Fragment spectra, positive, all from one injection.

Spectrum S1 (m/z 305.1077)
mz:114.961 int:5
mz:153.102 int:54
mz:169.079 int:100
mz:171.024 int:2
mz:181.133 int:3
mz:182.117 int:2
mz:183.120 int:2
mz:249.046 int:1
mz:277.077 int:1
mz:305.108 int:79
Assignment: Best structure, with high confidence: diazinon, CCOP(=S)(OCC)Oc1cc(C)nc(C(C)C)n1 (C12H21N2O3PS, [M+H]+). Likely class: Carboxylic acids and derivatives. Retention time: 12.3 min.
Structure candidates for C12H21N2O3PS [M+H]+, most likely first: diazinon, CCOP(=S)(OCC)Oc1cc(C)nc(C(C)C)n1: 93%; something else: 7%
Peak formulas, by exact mass: 305.108 precursor; 169.079 C8H13N2S+ (loss of C4H9O3P); 114.961 H4O3PS+ (loss of C12H18N2)

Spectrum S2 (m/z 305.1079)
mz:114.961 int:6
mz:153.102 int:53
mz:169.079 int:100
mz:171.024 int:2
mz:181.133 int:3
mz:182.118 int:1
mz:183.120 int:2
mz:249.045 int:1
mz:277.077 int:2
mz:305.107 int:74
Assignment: Best structure, with high confidence: diazinon, CCOP(=S)(OCC)Oc1cc(C)nc(C(C)C)n1 (C12H21N2O3PS, [M+H]+). Likely class: Carboxylic acids and derivatives. Retention time: 12.4 min.
Structure candidates for C12H21N2O3PS [M+H]+, most likely first: diazinon, CCOP(=S)(OCC)Oc1cc(C)nc(C(C)C)n1: 93%; something else: 7%
Peak formulas, by exact mass: 305.107 precursor; 169.079 C8H13N2S+ (loss of C4H9O3P); 114.961 H4O3PS+ (loss of C12H18N2)

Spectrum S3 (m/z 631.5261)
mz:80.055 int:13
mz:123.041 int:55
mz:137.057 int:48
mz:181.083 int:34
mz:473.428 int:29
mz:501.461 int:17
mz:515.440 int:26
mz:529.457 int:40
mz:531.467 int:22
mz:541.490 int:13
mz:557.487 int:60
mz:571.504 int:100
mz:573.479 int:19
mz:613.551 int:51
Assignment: Unassigned. Retention time: 12.4 min.

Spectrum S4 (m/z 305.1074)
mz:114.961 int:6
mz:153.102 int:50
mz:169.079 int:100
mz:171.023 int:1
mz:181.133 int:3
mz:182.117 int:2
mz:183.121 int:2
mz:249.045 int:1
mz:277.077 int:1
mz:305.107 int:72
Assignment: Best structure, with high confidence: diazinon, CCOP(=S)(OCC)Oc1cc(C)nc(C(C)C)n1 (C12H21N2O3PS, [M+H]+). Likely class: Carboxylic acids and derivatives. Retention time: 12.5 min.
Structure candidates for C12H21N2O3PS [M+H]+, most likely first: diazinon, CCOP(=S)(OCC)Oc1cc(C)nc(C(C)C)n1: 93%; something else: 7%
Peak formulas, by exact mass: 305.107 precursor; 169.079 C8H13N2S+ (loss of C4H9O3P); 114.961 H4O3PS+ (loss of C12H18N2)

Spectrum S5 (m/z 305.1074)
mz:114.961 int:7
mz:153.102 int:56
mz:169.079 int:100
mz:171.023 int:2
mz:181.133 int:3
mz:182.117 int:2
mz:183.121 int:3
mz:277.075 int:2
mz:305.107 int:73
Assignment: Best structure, with high confidence: diazinon, CCOP(=S)(OCC)Oc1cc(C)nc(C(C)C)n1 (C12H21N2O3PS, [M+H]+). Likely class: Carboxylic acids and derivatives. Retention time: 12.6 min.
Structure candidates for C12H21N2O3PS [M+H]+, most likely first: diazinon, CCOP(=S)(OCC)Oc1cc(C)nc(C(C)C)n1: 93%; something else: 7%
Peak formulas, by exact mass: 305.107 precursor; 169.079 C8H13N2S+ (loss of C4H9O3P); 114.961 H4O3PS+ (loss of C12H18N2)

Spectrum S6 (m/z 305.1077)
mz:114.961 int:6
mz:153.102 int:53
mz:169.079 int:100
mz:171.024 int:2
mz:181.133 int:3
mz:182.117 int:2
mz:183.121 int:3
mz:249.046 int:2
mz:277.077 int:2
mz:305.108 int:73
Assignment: Best structure, with high confidence: diazinon, CCOP(=S)(OCC)Oc1cc(C)nc(C(C)C)n1 (C12H21N2O3PS, [M+H]+). Likely class: Carboxylic acids and derivatives. Retention time: 12.8 min.
Structure candidates for C12H21N2O3PS [M+H]+, most likely first: diazinon, CCOP(=S)(OCC)Oc1cc(C)nc(C(C)C)n1: 93%; something else: 7%
Peak formulas, by exact mass: 305.108 precursor; 169.079 C8H13N2S+ (loss of C4H9O3P); 114.961 H4O3PS+ (loss of C12H18N2)

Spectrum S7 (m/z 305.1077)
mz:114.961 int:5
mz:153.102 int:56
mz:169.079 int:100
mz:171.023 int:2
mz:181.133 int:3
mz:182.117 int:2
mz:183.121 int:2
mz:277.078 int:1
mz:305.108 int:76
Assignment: Best structure, with high confidence: diazinon, CCOP(=S)(OCC)Oc1cc(C)nc(C(C)C)n1 (C12H21N2O3PS, [M+H]+). Retention time: 12.8 min.
Structure candidates for C12H21N2O3PS [M+H]+, most likely first: diazinon, CCOP(=S)(OCC)Oc1cc(C)nc(C(C)C)n1: 93%; something else: 7%
Peak formulas, by exact mass: 305.108 precursor; 169.079 C8H13N2S+ (loss of C4H9O3P); 114.961 H4O3PS+ (loss of C12H18N2)

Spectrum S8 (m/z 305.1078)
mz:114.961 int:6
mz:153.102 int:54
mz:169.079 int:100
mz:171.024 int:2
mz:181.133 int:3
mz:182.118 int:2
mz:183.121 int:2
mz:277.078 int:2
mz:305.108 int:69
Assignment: Best structure, with high confidence: diazinon, CCOP(=S)(OCC)Oc1cc(C)nc(C(C)C)n1 (C12H21N2O3PS, [M+H]+). Likely class: Carboxylic acids and derivatives. Retention time: 13.0 min.
Structure candidates for C12H21N2O3PS [M+H]+, most likely first: diazinon, CCOP(=S)(OCC)Oc1cc(C)nc(C(C)C)n1: 93%; something else: 7%
Peak formulas, by exact mass: 305.108 precursor; 169.079 C8H13N2S+ (loss of C4H9O3P); 114.961 H4O3PS+ (loss of C12H18N2)

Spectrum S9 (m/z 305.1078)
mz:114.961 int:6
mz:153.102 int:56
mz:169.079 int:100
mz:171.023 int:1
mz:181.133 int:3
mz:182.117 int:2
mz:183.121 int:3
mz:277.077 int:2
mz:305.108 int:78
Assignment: Best structure, with high confidence: diazinon, CCOP(=S)(OCC)Oc1cc(C)nc(C(C)C)n1 (C12H21N2O3PS, [M+H]+). Likely class: Carboxylic acids and derivatives. Retention time: 13.0 min.
Structure candidates for C12H21N2O3PS [M+H]+, most likely first: diazinon, CCOP(=S)(OCC)Oc1cc(C)nc(C(C)C)n1: 93%; something else: 7%
Peak formulas, by exact mass: 305.108 precursor; 169.079 C8H13N2S+ (loss of C4H9O3P); 114.961 H4O3PS+ (loss of C12H18N2)

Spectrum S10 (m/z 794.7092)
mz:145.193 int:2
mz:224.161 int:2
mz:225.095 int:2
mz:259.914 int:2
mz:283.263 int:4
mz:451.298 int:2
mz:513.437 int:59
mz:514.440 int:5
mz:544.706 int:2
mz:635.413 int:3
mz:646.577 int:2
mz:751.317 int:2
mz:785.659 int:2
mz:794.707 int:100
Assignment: Not annotated. Retention time: 13.1 min.

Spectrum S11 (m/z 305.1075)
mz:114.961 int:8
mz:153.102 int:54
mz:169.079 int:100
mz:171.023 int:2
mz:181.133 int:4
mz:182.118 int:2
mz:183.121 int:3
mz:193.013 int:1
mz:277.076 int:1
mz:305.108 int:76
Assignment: Best structure, with high confidence: diazinon, CCOP(=S)(OCC)Oc1cc(C)nc(C(C)C)n1 (C12H21N2O3PS, [M+H]+). Likely class: Carboxylic acids and derivatives. Retention time: 13.2 min.
Structure candidates for C12H21N2O3PS [M+H]+, most likely first: diazinon, CCOP(=S)(OCC)Oc1cc(C)nc(C(C)C)n1: 93%; something else: 7%
Peak formulas, by exact mass: 305.108 precursor; 169.079 C8H13N2S+ (loss of C4H9O3P); 114.961 H4O3PS+ (loss of C12H18N2)

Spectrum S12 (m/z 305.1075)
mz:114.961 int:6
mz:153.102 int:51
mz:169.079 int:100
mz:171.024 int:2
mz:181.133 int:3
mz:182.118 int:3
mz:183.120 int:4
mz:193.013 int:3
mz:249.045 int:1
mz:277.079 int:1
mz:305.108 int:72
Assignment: Best structure, with high confidence: diazinon, CCOP(=S)(OCC)Oc1cc(C)nc(C(C)C)n1 (C12H21N2O3PS, [M+H]+). Retention time: 13.2 min.
Structure candidates for C12H21N2O3PS [M+H]+, most likely first: diazinon, CCOP(=S)(OCC)Oc1cc(C)nc(C(C)C)n1: 93%; something else: 7%
Peak formulas, by exact mass: 305.108 precursor; 169.079 C8H13N2S+ (loss of C4H9O3P); 114.961 H4O3PS+ (loss of C12H18N2)

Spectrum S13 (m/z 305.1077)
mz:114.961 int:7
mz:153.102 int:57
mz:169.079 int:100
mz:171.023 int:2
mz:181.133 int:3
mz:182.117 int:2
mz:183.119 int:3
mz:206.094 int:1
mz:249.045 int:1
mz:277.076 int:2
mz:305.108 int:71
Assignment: Best structure, with high confidence: diazinon, CCOP(=S)(OCC)Oc1cc(C)nc(C(C)C)n1 (C12H21N2O3PS, [M+H]+). Retention time: 13.4 min.
Structure candidates for C12H21N2O3PS [M+H]+, most likely first: diazinon, CCOP(=S)(OCC)Oc1cc(C)nc(C(C)C)n1: 93%; something else: 7%
Peak formulas, by exact mass: 305.108 precursor; 169.079 C8H13N2S+ (loss of C4H9O3P); 114.961 H4O3PS+ (loss of C12H18N2)

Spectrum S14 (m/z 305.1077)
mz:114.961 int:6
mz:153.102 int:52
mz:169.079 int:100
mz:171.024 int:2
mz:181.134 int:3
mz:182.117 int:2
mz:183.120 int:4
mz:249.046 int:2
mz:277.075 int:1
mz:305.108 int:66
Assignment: Best structure, with high confidence: diazinon, CCOP(=S)(OCC)Oc1cc(C)nc(C(C)C)n1 (C12H21N2O3PS, [M+H]+). Retention time: 13.4 min.
Structure candidates for C12H21N2O3PS [M+H]+, most likely first: diazinon, CCOP(=S)(OCC)Oc1cc(C)nc(C(C)C)n1: 93%; something else: 7%
Peak formulas, by exact mass: 305.108 precursor; 183.120 C11H19S+ (loss of CH3N2O3P); 169.079 C8H13N2S+ (loss of C4H9O3P); 114.961 H4O3PS+ (loss of C12H18N2)

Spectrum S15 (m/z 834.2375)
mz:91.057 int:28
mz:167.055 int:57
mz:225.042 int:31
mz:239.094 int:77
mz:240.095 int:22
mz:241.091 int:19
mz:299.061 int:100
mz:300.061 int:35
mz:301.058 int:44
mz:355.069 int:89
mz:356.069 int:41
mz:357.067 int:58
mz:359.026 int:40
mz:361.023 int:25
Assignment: Not annotated. Retention time: 13.5 min.

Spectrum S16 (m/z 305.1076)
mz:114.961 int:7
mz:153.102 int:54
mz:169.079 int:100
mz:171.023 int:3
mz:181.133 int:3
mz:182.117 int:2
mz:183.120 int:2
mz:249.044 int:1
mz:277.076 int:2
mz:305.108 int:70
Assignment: Best structure, with high confidence: diazinon, CCOP(=S)(OCC)Oc1cc(C)nc(C(C)C)n1 (C12H21N2O3PS, [M+H]+). Likely class: Carboxylic acids and derivatives. Retention time: 13.6 min.
Structure candidates for C12H21N2O3PS [M+H]+, most likely first: diazinon, CCOP(=S)(OCC)Oc1cc(C)nc(C(C)C)n1: 93%; something else: 7%
Peak formulas, by exact mass: 305.108 precursor; 169.079 C8H13N2S+ (loss of C4H9O3P); 114.961 H4O3PS+ (loss of C12H18N2)

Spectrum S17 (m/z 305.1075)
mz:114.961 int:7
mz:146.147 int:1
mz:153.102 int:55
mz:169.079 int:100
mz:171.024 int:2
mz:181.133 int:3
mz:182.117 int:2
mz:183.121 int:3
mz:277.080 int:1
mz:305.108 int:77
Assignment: Best structure, with high confidence: diazinon, CCOP(=S)(OCC)Oc1cc(C)nc(C(C)C)n1 (C12H21N2O3PS, [M+H]+). Likely class: Carboxylic acids and derivatives. Retention time: 13.7 min.
Structure candidates for C12H21N2O3PS [M+H]+, most likely first: diazinon, CCOP(=S)(OCC)Oc1cc(C)nc(C(C)C)n1: 93%; something else: 7%
Peak formulas, by exact mass: 305.108 precursor; 169.079 C8H13N2S+ (loss of C4H9O3P); 114.961 H4O3PS+ (loss of C12H18N2)

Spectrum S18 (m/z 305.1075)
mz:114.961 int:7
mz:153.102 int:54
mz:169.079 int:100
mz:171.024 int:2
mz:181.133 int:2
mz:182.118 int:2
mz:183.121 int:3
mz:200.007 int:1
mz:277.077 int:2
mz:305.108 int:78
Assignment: Best structure, with high confidence: diazinon, CCOP(=S)(OCC)Oc1cc(C)nc(C(C)C)n1 (C12H21N2O3PS, [M+H]+). Likely class: Carboxylic acids and derivatives. Retention time: 13.8 min.
Structure candidates for C12H21N2O3PS [M+H]+, most likely first: diazinon, CCOP(=S)(OCC)Oc1cc(C)nc(C(C)C)n1: 93%; something else: 7%
Peak formulas, by exact mass: 305.108 precursor; 169.079 C8H13N2S+ (loss of C4H9O3P); 114.961 H4O3PS+ (loss of C12H18N2)

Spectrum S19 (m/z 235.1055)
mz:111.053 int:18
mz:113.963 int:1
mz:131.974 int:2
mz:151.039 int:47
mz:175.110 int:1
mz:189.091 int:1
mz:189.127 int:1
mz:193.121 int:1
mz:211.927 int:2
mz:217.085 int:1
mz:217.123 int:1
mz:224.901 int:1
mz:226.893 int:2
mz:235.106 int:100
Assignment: Not annotated. Retention time: 14.3 min.

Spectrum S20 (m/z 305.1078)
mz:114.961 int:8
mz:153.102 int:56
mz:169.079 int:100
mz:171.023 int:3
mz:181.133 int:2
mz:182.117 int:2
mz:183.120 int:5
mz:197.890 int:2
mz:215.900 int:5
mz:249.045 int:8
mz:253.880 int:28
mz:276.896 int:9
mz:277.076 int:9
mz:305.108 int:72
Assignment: Best structure, with high confidence: diazinon, CCOP(=S)(OCC)Oc1cc(C)nc(C(C)C)n1 (C12H21N2O3PS, [M+H]+). Likely class: Carboxylic acids and derivatives. Retention time: 14.3 min.
Structure candidates for C12H21N2O3PS [M+H]+, most likely first: diazinon, CCOP(=S)(OCC)Oc1cc(C)nc(C(C)C)n1: 91%; something else: 9%
Peak formulas, by exact mass: 305.108 precursor; 277.076 C10H18N2O3PS+ (loss of C2H4); 249.045 C8H14N2O3PS+ (loss of C4H8); 183.120 C11H19S+ (loss of CH3N2O3P); 169.079 C8H13N2S+ (loss of C4H9O3P); 114.961 H4O3PS+ (loss of C12H18N2)

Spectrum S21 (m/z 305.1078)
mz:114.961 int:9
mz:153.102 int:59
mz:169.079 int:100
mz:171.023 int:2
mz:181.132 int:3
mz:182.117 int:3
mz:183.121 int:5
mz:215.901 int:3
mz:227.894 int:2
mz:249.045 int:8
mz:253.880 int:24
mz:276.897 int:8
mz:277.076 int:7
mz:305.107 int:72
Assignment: Best structure, with high confidence: diazinon, CCOP(=S)(OCC)Oc1cc(C)nc(C(C)C)n1 (C12H21N2O3PS, [M+H]+). Likely class: Carboxylic acids and derivatives. Retention time: 14.3 min.
Structure candidates for C12H21N2O3PS [M+H]+, most likely first: diazinon, CCOP(=S)(OCC)Oc1cc(C)nc(C(C)C)n1: 92%; something else: 8%
Peak formulas, by exact mass: 305.107 precursor; 277.076 C10H18N2O3PS+ (loss of C2H4); 249.045 C8H14N2O3PS+ (loss of C4H8); 169.079 C8H13N2S+ (loss of C4H9O3P); 114.961 H4O3PS+ (loss of C12H18N2)

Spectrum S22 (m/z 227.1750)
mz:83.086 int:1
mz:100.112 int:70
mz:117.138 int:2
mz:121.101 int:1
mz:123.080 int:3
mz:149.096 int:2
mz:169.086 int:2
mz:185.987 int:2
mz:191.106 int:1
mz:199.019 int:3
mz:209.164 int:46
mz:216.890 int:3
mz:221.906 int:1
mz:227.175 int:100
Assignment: The ion is C12H23N2O2+. Retention time: 14.4 min.
Peak formulas, by exact mass: 227.175 precursor; 209.164 C12H21N2O+ (loss of H2O); 123.080 C8H11O+ (loss of C4H12N2O); 100.112 C6H14N+ (loss of C6H9NO2)

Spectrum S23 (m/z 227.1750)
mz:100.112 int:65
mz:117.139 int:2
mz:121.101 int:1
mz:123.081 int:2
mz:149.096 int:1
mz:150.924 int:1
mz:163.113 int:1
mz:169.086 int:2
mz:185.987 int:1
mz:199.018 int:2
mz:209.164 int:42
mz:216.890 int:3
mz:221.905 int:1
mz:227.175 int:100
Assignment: The ion is C12H23N2O2+. Retention time: 14.4 min.
Peak formulas, by exact mass: 227.175 precursor; 209.164 C12H21N2O+ (loss of H2O); 100.112 C6H14N+ (loss of C6H9NO2)

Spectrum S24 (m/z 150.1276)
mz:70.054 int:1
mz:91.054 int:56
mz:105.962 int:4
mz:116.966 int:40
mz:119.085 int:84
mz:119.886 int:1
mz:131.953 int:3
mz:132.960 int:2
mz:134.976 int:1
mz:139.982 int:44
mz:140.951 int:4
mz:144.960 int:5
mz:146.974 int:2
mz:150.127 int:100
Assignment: The ion is C10H16N+. Retention time: 14.4 min.
Peak formulas, by exact mass: 150.127 precursor; 119.085 C9H11+ (loss of CH5N); 91.054 C7H7+ (loss of C3H9N)

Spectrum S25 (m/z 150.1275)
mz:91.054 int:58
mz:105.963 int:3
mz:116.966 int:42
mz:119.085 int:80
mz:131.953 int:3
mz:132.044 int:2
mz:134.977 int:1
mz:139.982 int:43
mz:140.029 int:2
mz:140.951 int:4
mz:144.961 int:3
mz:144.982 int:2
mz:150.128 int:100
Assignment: The ion is C10H16N+. Likely class: Benzene and substituted derivatives. Retention time: 14.5 min.
Peak formulas, by exact mass: 150.128 precursor; 119.085 C9H11+ (loss of CH5N); 91.054 C7H7+ (loss of C3H9N)

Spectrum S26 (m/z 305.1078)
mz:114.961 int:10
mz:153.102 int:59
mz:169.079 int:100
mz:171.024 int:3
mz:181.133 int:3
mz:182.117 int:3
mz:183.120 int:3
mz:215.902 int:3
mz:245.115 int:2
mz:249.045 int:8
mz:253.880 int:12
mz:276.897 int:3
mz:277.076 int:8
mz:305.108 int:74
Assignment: Best structure, with high confidence: diazinon, CCOP(=S)(OCC)Oc1cc(C)nc(C(C)C)n1 (C12H21N2O3PS, [M+H]+). Likely class: Carboxylic acids and derivatives. Retention time: 14.5 min.
Structure candidates for C12H21N2O3PS [M+H]+, most likely first: diazinon, CCOP(=S)(OCC)Oc1cc(C)nc(C(C)C)n1: 93%; something else: 7%
Peak formulas, by exact mass: 305.108 precursor; 277.076 C10H18N2O3PS+ (loss of C2H4); 249.045 C8H14N2O3PS+ (loss of C4H8); 169.079 C8H13N2S+ (loss of C4H9O3P); 114.961 H4O3PS+ (loss of C12H18N2)

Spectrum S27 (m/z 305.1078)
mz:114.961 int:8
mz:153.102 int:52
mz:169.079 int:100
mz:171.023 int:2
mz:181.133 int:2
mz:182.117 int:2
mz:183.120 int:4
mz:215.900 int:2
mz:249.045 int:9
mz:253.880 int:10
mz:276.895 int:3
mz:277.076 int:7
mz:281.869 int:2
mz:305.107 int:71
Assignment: Best structure, with high confidence: diazinon, CCOP(=S)(OCC)Oc1cc(C)nc(C(C)C)n1 (C12H21N2O3PS, [M+H]+). Likely class: Carboxylic acids and derivatives. Retention time: 14.6 min.
Structure candidates for C12H21N2O3PS [M+H]+, most likely first: diazinon, CCOP(=S)(OCC)Oc1cc(C)nc(C(C)C)n1: 93%; something else: 7%
Peak formulas, by exact mass: 305.107 precursor; 277.076 C10H18N2O3PS+ (loss of C2H4); 249.045 C8H14N2O3PS+ (loss of C4H8); 169.079 C8H13N2S+ (loss of C4H9O3P); 114.961 H4O3PS+ (loss of C12H18N2)

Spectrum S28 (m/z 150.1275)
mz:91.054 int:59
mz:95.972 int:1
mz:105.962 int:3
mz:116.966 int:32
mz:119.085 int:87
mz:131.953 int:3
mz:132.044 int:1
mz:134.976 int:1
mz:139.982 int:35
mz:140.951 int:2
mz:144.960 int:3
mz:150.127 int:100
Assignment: The ion is C10H16N+. Likely class: Benzene and substituted derivatives. Retention time: 14.7 min.
Peak formulas, by exact mass: 150.127 precursor; 119.085 C9H11+ (loss of CH5N); 91.054 C7H7+ (loss of C3H9N)

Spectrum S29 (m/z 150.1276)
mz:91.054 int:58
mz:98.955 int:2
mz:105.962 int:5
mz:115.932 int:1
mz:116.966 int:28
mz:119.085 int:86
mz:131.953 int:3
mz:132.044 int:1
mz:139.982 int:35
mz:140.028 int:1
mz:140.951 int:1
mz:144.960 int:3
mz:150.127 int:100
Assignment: The ion is C10H16N+. Likely class: Benzene and substituted derivatives. Retention time: 14.7 min.
Peak formulas, by exact mass: 150.127 precursor; 119.085 C9H11+ (loss of CH5N); 91.054 C7H7+ (loss of C3H9N)

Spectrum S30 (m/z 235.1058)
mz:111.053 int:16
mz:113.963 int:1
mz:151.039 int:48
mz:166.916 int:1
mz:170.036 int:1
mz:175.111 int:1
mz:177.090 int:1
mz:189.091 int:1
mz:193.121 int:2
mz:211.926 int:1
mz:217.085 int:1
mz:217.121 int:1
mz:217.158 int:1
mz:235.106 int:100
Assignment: No annotation. Retention time: 14.7 min.

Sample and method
Instrument: LTQ Orbitrap Elite
Study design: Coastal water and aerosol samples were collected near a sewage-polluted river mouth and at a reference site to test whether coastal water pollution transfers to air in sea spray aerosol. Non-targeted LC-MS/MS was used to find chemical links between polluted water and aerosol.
Sample metadata: run type: standard; material: sea spray aerosol on filter
Title: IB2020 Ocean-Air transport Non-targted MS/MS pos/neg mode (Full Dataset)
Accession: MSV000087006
